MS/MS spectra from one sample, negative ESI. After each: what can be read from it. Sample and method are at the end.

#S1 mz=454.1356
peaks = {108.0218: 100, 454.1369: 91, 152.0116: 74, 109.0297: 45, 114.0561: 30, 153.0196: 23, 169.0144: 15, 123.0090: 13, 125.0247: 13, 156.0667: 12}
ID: Assigned ions: 153.0196 C7H5O4-, 114.0561 C5H8NO2-, 109.0297 C6H5O2-. Best formula C20H25NO11 as [M-H]-; not identified further. Collision energy 27.5.

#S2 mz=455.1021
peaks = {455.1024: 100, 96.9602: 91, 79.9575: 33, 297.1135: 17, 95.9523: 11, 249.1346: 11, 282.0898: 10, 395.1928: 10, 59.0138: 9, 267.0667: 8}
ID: Assigned ions: 297.1135 C18H17O4-, 96.9602 HO4S-. C20H23O10S- fits the precursor and fragments; [M-H]- of C20H24O10S. Structure not assigned. Collision energy 27.5.

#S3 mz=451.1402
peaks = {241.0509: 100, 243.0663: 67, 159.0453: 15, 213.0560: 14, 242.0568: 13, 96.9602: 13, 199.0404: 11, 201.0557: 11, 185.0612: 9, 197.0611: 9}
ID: Ion C25H23O8-, likely [M-H]- of C25H24O8; structure open. Likely class: Benzodioxanes. (p = 0.99). Collision energy 27.5.
Ranked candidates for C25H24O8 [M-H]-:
- Aiphanol, COc1cc(C2Oc3cc(C=Cc4cc(O)cc(O)c4)ccc3OC2CO)cc(OC)c1O (43%)
- COc1cc(C2Oc3ccc(C=Cc4cc(O)cc(O)c4)cc3OC2CO)cc(OC)c1O (10%)
- COc1cc(C2Oc3cc(C=Cc4ccc(O)c(O)c4)ccc3OC2CO)cc(OC)c1O (8%)
- other (39%)

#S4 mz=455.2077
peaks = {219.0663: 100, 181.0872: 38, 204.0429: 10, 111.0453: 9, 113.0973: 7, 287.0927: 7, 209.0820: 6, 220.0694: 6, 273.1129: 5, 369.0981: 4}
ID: Peaks explained: 219.0663 C12H11O4-, 181.0872 C10H13O3-. Ion C26H31O7-, likely [M-H]- of C26H32O7; structure open. (p = 0.78). Collision energy 27.5.

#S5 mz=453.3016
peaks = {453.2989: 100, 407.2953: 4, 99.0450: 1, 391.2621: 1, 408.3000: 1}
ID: Peaks explained: 407.2953 C28H39O2-, 99.0450 C5H7O2-. Composition C29H41O4-; not identified further. (p = 0.98). Collision energy 27.5.

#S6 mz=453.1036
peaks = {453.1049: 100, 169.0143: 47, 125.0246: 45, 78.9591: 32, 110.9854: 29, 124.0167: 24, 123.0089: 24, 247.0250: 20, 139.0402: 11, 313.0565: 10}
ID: Peaks explained: 247.0250 C12H7O6-, 169.0143 C7H5O5-, 139.0402 C7H7O3-, 125.0246 C6H5O3-. Composition C20H21O12-; not identified further. Likely class: Organooxygen compounds. (p = 1.00). Collision energy 27.5.

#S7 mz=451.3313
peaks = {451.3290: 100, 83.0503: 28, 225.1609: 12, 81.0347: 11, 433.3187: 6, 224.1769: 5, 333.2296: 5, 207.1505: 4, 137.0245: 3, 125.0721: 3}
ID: Main product ions: 225.1609 C12H21N2O2-, 83.0503 C5H7O-. Composition C24H43N4O4-; not identified further. Likely class: Lactams. (p = 0.98). Collision energy 27.5.

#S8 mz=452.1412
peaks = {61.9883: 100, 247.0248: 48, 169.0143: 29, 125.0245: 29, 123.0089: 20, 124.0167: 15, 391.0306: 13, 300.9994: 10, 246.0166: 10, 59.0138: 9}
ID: Assigned ions: 247.0248 C12H7O6-, 169.0143 C7H5O5-, 125.0245 C6H5O3-, 59.0138 C2H3O2-. Level 4: C17H26NO13-. Collision energy 27.5.

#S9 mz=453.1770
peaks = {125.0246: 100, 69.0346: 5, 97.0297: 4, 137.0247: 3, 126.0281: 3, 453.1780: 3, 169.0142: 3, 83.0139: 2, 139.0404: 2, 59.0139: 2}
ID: Peaks explained: 125.0246 C6H5O3-, 69.0346 C4H5O-. Ion C22H29O10-, likely [M-H]- of C22H30O10; structure open. Likely class: Saccharolipids. (p = 0.99). Collision energy 27.5.

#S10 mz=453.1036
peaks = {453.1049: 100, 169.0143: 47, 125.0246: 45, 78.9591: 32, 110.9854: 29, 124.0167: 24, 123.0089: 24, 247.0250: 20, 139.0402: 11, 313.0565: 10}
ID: Fragments: 247.0250 C12H7O6-, 169.0143 C7H5O5-, 125.0246 C6H5O3-. Composition C20H21O12-; not identified further. (p = 1.00). Collision energy 27.5.

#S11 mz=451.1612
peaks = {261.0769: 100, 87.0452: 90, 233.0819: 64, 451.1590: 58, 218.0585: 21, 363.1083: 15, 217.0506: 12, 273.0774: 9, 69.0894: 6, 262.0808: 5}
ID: Assigned ions: 261.0769 C14H13O5-, 233.0819 C13H13O4-, 87.0452 C4H7O2-. Ion C22H27O10-, likely [M-H]- of C22H28O10; structure open. (p = 0.99). Collision energy 27.5.

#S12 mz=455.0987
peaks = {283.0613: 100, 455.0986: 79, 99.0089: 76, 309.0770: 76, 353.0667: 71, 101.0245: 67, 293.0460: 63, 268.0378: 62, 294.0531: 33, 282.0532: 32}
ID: Ion C23H19O10-, likely [M-H]- of C23H20O10; structure open. (p = 0.99). Collision energy 27.5.

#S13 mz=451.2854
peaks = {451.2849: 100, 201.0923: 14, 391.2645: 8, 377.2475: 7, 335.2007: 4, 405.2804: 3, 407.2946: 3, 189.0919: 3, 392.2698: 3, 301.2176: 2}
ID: Assigned ions: 405.2804 C28H37O2-, 391.2645 C27H35O2-, 301.2176 C20H29O2-, 201.0923 C13H13O2-, 189.0919 C12H13O2-. Composition C29H39O4-; not identified further. (p = 1.00). Collision energy 27.5.

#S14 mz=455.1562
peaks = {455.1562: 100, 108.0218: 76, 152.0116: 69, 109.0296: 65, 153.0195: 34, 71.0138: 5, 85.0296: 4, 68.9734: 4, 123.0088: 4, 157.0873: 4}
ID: Fragments: 153.0195 C7H5O4-, 109.0296 C6H5O2-. Ion C21H27O11-, likely [M-H]- of C21H28O11; structure open. (p = 0.97). Collision energy 27.5.

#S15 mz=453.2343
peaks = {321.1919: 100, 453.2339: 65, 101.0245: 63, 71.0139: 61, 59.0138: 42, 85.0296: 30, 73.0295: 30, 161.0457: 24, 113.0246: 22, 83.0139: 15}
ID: Assigned ions: 321.1919 C15H29O7-, 101.0245 C4H5O3-, 85.0296 C4H5O2-, 73.0295 C3H5O2-, 71.0139 C3H3O2-, 59.0138 C2H3O2-. Composition C20H37O11-; not identified further. Likely class: Fatty Acyls. (p = 1.00). Collision energy 27.5.

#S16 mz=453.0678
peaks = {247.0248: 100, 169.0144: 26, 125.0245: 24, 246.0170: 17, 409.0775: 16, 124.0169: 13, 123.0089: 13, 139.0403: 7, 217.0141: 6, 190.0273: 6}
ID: Fragment formulas: 409.0775 C18H17O11-, 247.0248 C12H7O6-, 169.0144 C7H5O5-, 139.0403 C7H7O3-, 125.0245 C6H5O3-. Ion C19H17O13-, likely [M-H]- of C19H18O13; structure open. (p = 0.93). Collision energy 27.5.

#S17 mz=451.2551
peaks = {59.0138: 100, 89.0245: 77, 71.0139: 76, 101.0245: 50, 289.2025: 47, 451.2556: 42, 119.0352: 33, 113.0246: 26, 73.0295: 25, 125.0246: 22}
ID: Main product ions: 89.0245 C3H5O3-, 71.0139 C3H3O2-, 59.0138 C2H3O2-. Composition C21H39O10-; not identified further. (p = 1.00). Collision energy 27.5.

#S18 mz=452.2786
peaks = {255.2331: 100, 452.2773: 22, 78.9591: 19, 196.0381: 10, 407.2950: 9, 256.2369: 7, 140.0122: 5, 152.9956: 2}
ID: Fragment formulas: 255.2331 C16H31O2-, 78.9591 O3P-. Fragments are those of a lysophosphatidylethanolamine. Mass fits LPE 16:0, C21H44NO7P, as [M-H]-. The spectrum gives chain length, not branching or attachment site. Collision energy 27.5.

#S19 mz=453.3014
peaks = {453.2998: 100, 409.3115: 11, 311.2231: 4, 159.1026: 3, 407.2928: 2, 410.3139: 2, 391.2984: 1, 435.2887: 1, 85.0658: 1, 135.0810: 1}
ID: Assigned ions: 409.3115 C28H41O2-, 311.2231 C18H31O4-. Composition C29H41O4-; not identified further. (p = 1.00). Collision energy 27.5.

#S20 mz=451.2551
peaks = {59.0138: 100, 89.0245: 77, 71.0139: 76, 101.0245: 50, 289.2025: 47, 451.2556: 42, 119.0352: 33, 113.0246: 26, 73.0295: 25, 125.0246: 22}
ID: Composition C21H39O10-; not identified further. (p = 1.00). Collision energy 27.5.

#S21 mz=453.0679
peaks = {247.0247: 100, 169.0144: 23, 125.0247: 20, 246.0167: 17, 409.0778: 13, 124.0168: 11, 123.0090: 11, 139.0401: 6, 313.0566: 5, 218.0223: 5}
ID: Assigned ions: 409.0778 C18H17O11-, 247.0247 C12H7O6-, 169.0144 C7H5O5-, 125.0247 C6H5O3-. Ion C19H17O13-, likely [M-H]- of C19H18O13; structure open. (p = 0.94). Collision energy 27.5.

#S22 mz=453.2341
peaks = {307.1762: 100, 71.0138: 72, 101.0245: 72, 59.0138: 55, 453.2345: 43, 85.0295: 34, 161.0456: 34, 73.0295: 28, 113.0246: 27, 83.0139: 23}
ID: Main product ions: 307.1762 C14H27O7-, 101.0245 C4H5O3-, 71.0138 C3H3O2-. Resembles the [M-H]- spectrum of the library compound (CC(C)CCC(O)CCOC1OC(CO)C(O)C(O)C1OC1OC(CO)C(O)C(O)C1O, m/z 469.2291); the precursor differs by -O. 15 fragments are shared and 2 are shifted. Ion C20H37O11-, neutral C20H38O11. Probably one oxygen fewer (a deoxy form); the site is not known. Treat the relationship as a lead only. Collision energy 27.5.

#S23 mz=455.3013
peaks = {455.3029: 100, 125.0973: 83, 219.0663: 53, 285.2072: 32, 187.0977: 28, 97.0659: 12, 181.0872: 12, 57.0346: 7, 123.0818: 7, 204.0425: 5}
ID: Fragments: 285.2072 C16H29O4-, 219.0663 C12H11O4-, 187.0977 C9H15O4-, 181.0872 C10H13O3-, 125.0973 C8H13O-, 97.0659 C6H9O-. Ion C25H43O7-, likely [M-H]- of C25H44O7; structure open. (p = 0.96). Collision energy 27.5.

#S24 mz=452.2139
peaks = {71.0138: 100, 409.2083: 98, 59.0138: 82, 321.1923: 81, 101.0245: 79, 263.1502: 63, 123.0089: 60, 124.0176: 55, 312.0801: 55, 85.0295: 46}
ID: Main product ions: 409.2083 C18H33O10-, 71.0138 C3H3O2-, 59.0138 C2H3O2-. Ion formula probably C19H34NO11-. (p = 0.81). Collision energy 27.5.

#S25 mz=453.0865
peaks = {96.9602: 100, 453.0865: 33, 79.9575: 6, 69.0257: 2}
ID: Ion C20H21O10S-, likely [M-H]- of C20H22O10S; structure open. (p = 0.94). Collision energy 27.5.

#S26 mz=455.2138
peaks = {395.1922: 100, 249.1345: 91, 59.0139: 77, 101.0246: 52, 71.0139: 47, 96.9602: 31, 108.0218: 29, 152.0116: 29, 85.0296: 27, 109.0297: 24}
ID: Assigned ions: 395.1922 C17H31O10-, 249.1345 C11H21O6-, 59.0139 C2H3O2-. Ion C19H35O12-, likely [M+CH3COO]- of C17H32O10; structure open. Likely class: Fatty Acyls. (p = 0.92). Collision energy 27.5.
Ranked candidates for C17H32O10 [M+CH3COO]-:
- CCCC(C)OC1OC(COC2OC(C)C(O)C(O)C2O)C(O)C(O)C1O (11%)
- CCC(C)COC1OC(COC2OC(C)C(O)C(O)C2O)C(O)C(O)C1O (5%)
- other (84%)

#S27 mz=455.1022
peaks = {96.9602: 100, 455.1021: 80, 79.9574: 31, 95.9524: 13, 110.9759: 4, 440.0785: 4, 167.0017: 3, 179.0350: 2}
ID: Assigned ions: 110.9759 CH3O4S-, 96.9602 HO4S-. Ion C20H23O10S-, likely [M-H]- of C20H24O10S; structure open. (p = 0.94). Collision energy 27.5.

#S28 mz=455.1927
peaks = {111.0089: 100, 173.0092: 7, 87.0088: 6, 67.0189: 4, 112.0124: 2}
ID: Assigned ions: 173.0092 C6H5O6-, 111.0089 C5H3O3-, 87.0088 C3H3O3-, 67.0189 C4H3O-. Ion C22H31O10-, likely [M-H]- of C22H32O10; structure open. (p = 0.97). Collision energy 27.5.

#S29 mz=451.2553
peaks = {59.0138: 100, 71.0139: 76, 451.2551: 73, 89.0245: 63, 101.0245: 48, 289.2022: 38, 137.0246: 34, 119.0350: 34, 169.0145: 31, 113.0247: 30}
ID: Fragments: 89.0245 C3H5O3-, 71.0139 C3H3O2-, 59.0138 C2H3O2-. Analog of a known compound (CCCCCCCCCCCCOC1OC(CO)C(OC2OC(CO)C(O)C(O)C2O)C(O)C1O); mass difference -58.0419, -C3H6O. 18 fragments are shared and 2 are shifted. Likely C21H40O10, observed as [M-H]-. Treat the relationship as a lead only. Collision energy 27.5.

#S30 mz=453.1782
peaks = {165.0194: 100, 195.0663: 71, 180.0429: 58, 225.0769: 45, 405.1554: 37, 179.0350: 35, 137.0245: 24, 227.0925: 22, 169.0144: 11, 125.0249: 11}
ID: Peaks explained: 405.1554 C21H25O8-, 225.0769 C11H13O5-, 195.0663 C10H11O4-, 179.0350 C9H7O4-, 165.0194 C8H5O4-, 137.0245 C7H5O3-. Composition C22H29O10-; not identified further. (p = 0.99). Collision energy 27.5.

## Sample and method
Species named by the depositors: Callistemon rigidus
Instrument: Q Exactive
Study: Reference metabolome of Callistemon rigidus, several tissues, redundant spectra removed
